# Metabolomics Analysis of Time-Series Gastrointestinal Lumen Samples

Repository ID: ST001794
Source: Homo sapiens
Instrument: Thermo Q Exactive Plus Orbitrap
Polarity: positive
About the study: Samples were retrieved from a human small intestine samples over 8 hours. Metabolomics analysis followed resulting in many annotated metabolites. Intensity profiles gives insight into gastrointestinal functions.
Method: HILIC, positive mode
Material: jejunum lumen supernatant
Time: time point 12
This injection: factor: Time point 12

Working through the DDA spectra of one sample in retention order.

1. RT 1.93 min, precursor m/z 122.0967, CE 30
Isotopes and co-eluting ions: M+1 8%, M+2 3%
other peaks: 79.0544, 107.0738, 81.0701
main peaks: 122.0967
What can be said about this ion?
Ion formula C8H12N+; adduct and structure open. Confidence 1.00.
Peak formulas, by exact mass: 122.0967 = C8H12N+ (precursor) | 107.0738 = C7H9N+• | 81.0701 = C6H9+ (loss of C2H3N) | 79.0544 = C6H7+ (loss of C2H5N)

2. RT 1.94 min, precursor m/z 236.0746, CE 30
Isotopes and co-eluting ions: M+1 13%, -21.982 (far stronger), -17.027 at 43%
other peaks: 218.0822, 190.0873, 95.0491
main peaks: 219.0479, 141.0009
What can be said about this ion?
[M+NH4]+ of C12H10O2S: Diphenylsulfone, O=S(=O)(c1ccccc1)c1ccccc1. Confidence 0.95.
Peak formulas, by exact mass: 219.0479 = C12H11O2S+ (loss of NH3) | 190.0873 = C11H12NO2+ (loss of CH2S) | 141.0009 = C6H5O2S+ from *S(=O)(=O)c1ccccc1 | 95.0491 = C6H7O+
Structure candidates for C12H10O2S [M+NH4]+, most likely first: 95% Diphenylsulfone, O=S(=O)(c1ccccc1)c1ccccc1 | 5% other

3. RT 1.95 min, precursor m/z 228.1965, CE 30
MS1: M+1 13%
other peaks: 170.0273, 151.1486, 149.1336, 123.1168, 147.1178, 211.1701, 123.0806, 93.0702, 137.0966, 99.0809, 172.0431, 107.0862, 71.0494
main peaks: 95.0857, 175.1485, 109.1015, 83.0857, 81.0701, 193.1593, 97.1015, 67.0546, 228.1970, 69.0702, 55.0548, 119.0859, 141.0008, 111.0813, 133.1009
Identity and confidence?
Ion formula C13H26NO2+; adduct and structure open. Class: Fatty Acyls. Confidence 1.00.
Peak formulas, by exact mass: 228.1970 = C13H26NO2+ (precursor) | 211.1701 = C13H23O2+ (loss of NH3) | 193.1593 = C13H21O+ (loss of H2O + NH3) | 175.1485 = C13H19+ (loss of 2 H2O + NH3) | 151.1486 = C11H19+ (loss of C2H7NO2) | 149.1336 = C11H17+ (loss of C2H9NO2) | 147.1178 = C11H15+ (loss of C2H11NO2) | 133.1009 = C10H13+ (loss of C3H13NO2) | 123.1168 = C9H15+ | 123.0806 = C8H11O+ | 119.0859 = C9H11+ | 111.0813 = C7H11O+ | 109.1015 = C8H13+ | 107.0862 = C8H11+ | 99.0809 = C6H11O+ | 97.1015 = C7H13+ | 95.0857 = C7H11+ | 93.0702 = C7H9+ | 83.0857 = C6H11+ | 81.0701 = C6H9+ | 71.0494 = C4H7O+ | 69.0702 = C5H9+ | 67.0546 = C5H7+ | 55.0548 = C4H7+

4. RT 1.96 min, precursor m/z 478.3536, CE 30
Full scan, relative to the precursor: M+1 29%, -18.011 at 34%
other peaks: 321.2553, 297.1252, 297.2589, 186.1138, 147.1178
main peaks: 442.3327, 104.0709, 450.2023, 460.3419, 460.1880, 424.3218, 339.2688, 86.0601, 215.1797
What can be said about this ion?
Likely formula C28H47NO5 ([M+H]+, ion C28H48NO5+). Confidence 0.92.
Peak formulas, by exact mass: 442.3327 = C28H44NO3+ (loss of 2 H2O) | 424.3218 = C28H42NO2+ (loss of 3 H2O) | 215.1797 = C16H23+ | 104.0709 = C4H10NO2+ | 86.0601 = C4H8NO+

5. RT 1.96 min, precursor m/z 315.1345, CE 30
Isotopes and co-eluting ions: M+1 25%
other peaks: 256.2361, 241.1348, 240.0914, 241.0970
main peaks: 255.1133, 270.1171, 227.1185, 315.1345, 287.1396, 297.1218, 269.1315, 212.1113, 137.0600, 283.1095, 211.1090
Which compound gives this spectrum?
Likely formula C17H18N2O4 ([M+H]+, ion C17H19N2O4+). Confidence 0.93.
Peak formulas, by exact mass: 315.1345 = C17H19N2O4+ (precursor) | 287.1396 = C16H19N2O3+ (loss of CO) | 255.1133 = C15H15N2O2+ (loss of C2H4O2) | 241.1348 = C15H17N2O+ (loss of C2H2O3) | 227.1185 = C14H15N2O+ (loss of C3H4O3) | 211.1090 = C10H15N2O3+ | 137.0600 = C8H9O2+
Structure candidates for C17H18N2O4 [M+H]+, most likely first: 24% DMCM, CCc1c(C(=O)OC)ncc2[nH]c3cc(OC)c(OC)cc3c12 | 3% C=CC1=C(C)C(=O)NC1=Cc1[nH]c(C=O)c(CCC(=O)O)c1C | 3% C=CC1=C(C)C(=Cc2[nH]c(C=O)c(CCC(=O)O)c2C)NC1=O | 70% other

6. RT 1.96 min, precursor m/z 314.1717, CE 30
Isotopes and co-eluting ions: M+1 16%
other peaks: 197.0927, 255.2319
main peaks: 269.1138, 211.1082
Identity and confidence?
Ion formula C14H24N3O5+; adduct and structure open. Confidence 0.95.
Peak formulas, by exact mass: 269.1138 = C12H17N2O5+ (loss of C2H7N) | 211.1082 = C10H15N2O3+ | 197.0927 = C9H13N2O3+

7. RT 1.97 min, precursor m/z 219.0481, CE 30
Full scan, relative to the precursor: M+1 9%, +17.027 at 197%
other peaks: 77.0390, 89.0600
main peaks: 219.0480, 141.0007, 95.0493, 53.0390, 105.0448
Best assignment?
Likely formula C12H10O2S ([M+H]+, ion C12H11O2S+). Confidence 1.00.
Peak formulas, by exact mass: 219.0480 = C12H11O2S+ (precursor) | 141.0007 = C6H5O2S+ (loss of C6H6) | 95.0493 = C6H7O+ | 53.0390 = C4H5+
Structure candidates for C12H10O2S [M+H]+, most likely first: 45% Diphenylsulfone, O=S(=O)(c1ccccc1)c1ccccc1 | 55% other

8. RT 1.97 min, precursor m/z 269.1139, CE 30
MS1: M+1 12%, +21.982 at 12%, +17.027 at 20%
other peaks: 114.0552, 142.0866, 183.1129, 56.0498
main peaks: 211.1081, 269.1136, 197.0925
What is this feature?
Ion formula C12H17N2O5+; adduct and structure open. Confidence 0.98.
Peak formulas, by exact mass: 269.1136 = C12H17N2O5+ (precursor) | 211.1081 = C10H15N2O3+ (loss of C2H2O2) | 197.0925 = C9H13N2O3+ (loss of C3H4O2) | 183.1129 = C9H15N2O2+ (loss of C3H2O3) | 142.0866 = C7H12NO2+ | 114.0552 = C5H8NO2+

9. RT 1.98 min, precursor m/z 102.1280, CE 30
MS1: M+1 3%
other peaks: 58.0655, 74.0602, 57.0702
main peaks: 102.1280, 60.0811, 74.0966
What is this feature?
Ion formula C6H16N+; adduct and structure open. Class: Organonitrogen compounds. Confidence 1.00.
Peak formulas, by exact mass: 102.1280 = C6H16N+ (precursor) | 74.0966 = C4H12N+ (loss of C2H4) | 60.0811 = C3H10N+ (loss of C3H6) | 58.0655 = C3H8N+ (loss of C3H8)

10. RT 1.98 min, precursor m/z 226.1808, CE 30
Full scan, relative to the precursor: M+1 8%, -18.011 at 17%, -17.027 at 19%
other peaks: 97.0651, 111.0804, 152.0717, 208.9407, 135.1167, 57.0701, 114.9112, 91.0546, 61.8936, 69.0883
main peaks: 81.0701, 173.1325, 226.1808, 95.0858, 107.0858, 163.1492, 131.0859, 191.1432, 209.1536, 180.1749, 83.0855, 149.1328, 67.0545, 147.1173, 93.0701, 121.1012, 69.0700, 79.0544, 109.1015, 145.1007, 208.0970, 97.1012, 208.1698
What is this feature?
Ion formula C13H24NO2+; adduct and structure open. Confidence 1.00.
Peak formulas, by exact mass: 226.1808 = C13H24NO2+ (precursor) | 209.1536 = C13H21O2+ (loss of NH3) | 208.1698 = C13H22NO+ (loss of H2O) | 191.1432 = C13H19O+ (loss of H2O + NH3) | 180.1749 = C12H22N+ (loss of CH2O2) | 173.1325 = C13H17+ (loss of 2 H2O + NH3) | 163.1492 = C12H19+ (loss of CH5NO2) | 149.1328 = C11H17+ (loss of C2H7NO2) | 147.1173 = C11H15+ (loss of C2H9NO2) | 145.1007 = C11H13+ (loss of C2H11NO2) | 135.1167 = C10H15+ (loss of C3H9NO2) | 131.0859 = C10H11+ (loss of C3H13NO2) | 121.1012 = C9H13+ | 111.0804 = C7H11O+ | 109.1015 = C8H13+ | 107.0858 = C8H11+ | 97.1012 = C7H13+ | 97.0651 = C6H9O+ | 95.0858 = C7H11+ | 93.0701 = C7H9+ | 91.0546 = C7H7+ | 83.0855 = C6H11+ | 81.0701 = C6H9+ | 79.0544 = C6H7+ | 69.0700 = C5H9+ | 67.0545 = C5H7+ | 57.0701 = C4H9+

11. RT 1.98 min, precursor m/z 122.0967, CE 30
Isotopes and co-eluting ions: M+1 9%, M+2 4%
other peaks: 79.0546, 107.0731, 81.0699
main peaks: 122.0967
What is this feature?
Ion formula C8H12N+; adduct and structure open. Confidence 1.00.
Peak formulas, by exact mass: 122.0967 = C8H12N+ (precursor) | 107.0731 = C7H9N+• | 81.0699 = C6H9+ (loss of C2H3N) | 79.0546 = C6H7+ (loss of C2H5N)

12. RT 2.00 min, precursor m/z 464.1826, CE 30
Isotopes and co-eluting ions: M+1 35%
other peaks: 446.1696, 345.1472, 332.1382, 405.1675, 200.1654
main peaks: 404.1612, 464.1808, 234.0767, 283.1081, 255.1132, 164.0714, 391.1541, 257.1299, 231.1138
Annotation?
Likely formula C25H25N3O6 ([M+H]+, ion C25H26N3O6+). Class: Tetrapyrroles and derivatives. Confidence 0.98.
Peak formulas, by exact mass: 464.1808 = C25H26N3O6+ (precursor) | 404.1612 = C23H22N3O4+ (loss of C2H4O2) | 391.1541 = C24H23O5+ (loss of CH3N3O) | 283.1081 = C16H15N2O3+ | 257.1299 = C15H17N2O2+ | 255.1132 = C15H15N2O2+ | 234.0767 = C12H12NO4+ | 231.1138 = C13H15N2O2+ | 164.0714 = C9H10NO2+

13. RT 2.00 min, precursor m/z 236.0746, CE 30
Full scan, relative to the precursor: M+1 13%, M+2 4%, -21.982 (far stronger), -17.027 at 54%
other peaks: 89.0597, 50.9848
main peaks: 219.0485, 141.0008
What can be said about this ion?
Ion formula C12H14NO2S+; adduct and structure open. Confidence 0.96.
Peak formulas, by exact mass: 219.0485 = C12H11O2S+ (loss of NH3) | 141.0008 = C6H5O2S+ (loss of C6H9N)

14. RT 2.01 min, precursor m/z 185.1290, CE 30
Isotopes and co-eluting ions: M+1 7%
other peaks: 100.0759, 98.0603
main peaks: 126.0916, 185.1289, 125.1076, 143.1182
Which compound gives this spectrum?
Ion formula C9H17N2O2+; adduct and structure open. Class: Pyrrolidines. Confidence 1.00.
Peak formulas, by exact mass: 185.1289 = C9H17N2O2+ (precursor) | 143.1182 = C7H15N2O+ (loss of C2H2O) | 126.0916 = C7H12NO+ (loss of C2H5NO) | 125.1076 = C7H13N2+ (loss of C2H4O2) | 100.0759 = C5H10NO+ (loss of C4H7NO)

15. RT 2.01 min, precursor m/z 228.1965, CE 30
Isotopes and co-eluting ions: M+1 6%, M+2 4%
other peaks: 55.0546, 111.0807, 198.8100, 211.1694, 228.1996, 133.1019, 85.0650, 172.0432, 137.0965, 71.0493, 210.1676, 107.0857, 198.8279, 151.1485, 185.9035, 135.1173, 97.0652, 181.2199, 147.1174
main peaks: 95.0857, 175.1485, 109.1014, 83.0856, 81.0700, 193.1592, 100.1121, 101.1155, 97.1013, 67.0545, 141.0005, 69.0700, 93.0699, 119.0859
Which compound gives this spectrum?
Ion formula C13H26NO2+; adduct and structure open. Confidence 1.00.
Peak formulas, by exact mass: 211.1694 = C13H23O2+ (loss of NH3) | 193.1592 = C13H21O+ (loss of H2O + NH3) | 175.1485 = C13H19+ (loss of 2 H2O + NH3) | 151.1485 = C11H19+ (loss of C2H7NO2) | 147.1174 = C11H15+ (loss of C2H11NO2) | 135.1173 = C10H15+ (loss of C3H11NO2) | 133.1019 = C10H13+ (loss of C3H13NO2) | 119.0859 = C9H11+ | 111.0807 = C7H11O+ | 109.1014 = C8H13+ | 107.0857 = C8H11+ | 100.1121 = C6H14N+ | 97.1013 = C7H13+ | 97.0652 = C6H9O+ | 95.0857 = C7H11+ | 93.0699 = C7H9+ | 85.0650 = C5H9O+ | 83.0856 = C6H11+ | 81.0700 = C6H9+ | 71.0493 = C4H7O+ | 69.0700 = C5H9+ | 67.0545 = C5H7+ | 55.0546 = C4H7+

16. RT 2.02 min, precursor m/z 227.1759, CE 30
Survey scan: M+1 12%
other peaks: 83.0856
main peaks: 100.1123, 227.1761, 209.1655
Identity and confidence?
Ion formula C12H23N2O2+; adduct and structure open. Confidence 1.00.
Peak formulas, by exact mass: 227.1761 = C12H23N2O2+ (precursor) | 209.1655 = C12H21N2O+ (loss of H2O) | 100.1123 = C6H14N+ | 83.0856 = C6H11+

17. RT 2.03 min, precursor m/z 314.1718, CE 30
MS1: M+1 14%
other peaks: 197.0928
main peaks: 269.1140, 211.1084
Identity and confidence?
Ion formula C14H24N3O5+; adduct and structure open. Confidence 0.95.
Peak formulas, by exact mass: 269.1140 = C12H17N2O5+ (loss of C2H7N) | 211.1084 = C10H15N2O3+ | 197.0928 = C9H13N2O3+

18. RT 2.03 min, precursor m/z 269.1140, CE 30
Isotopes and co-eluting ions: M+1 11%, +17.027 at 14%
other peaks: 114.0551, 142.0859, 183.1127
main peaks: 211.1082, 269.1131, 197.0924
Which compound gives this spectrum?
Ion formula C12H17N2O5+; adduct and structure open. Confidence 0.98.
Peak formulas, by exact mass: 269.1131 = C12H17N2O5+ (precursor) | 211.1082 = C10H15N2O3+ (loss of C2H2O2) | 197.0924 = C9H13N2O3+ (loss of C3H4O2) | 183.1127 = C9H15N2O2+ (loss of C3H2O3) | 142.0859 = C7H12NO2+ | 114.0551 = C5H8NO2+
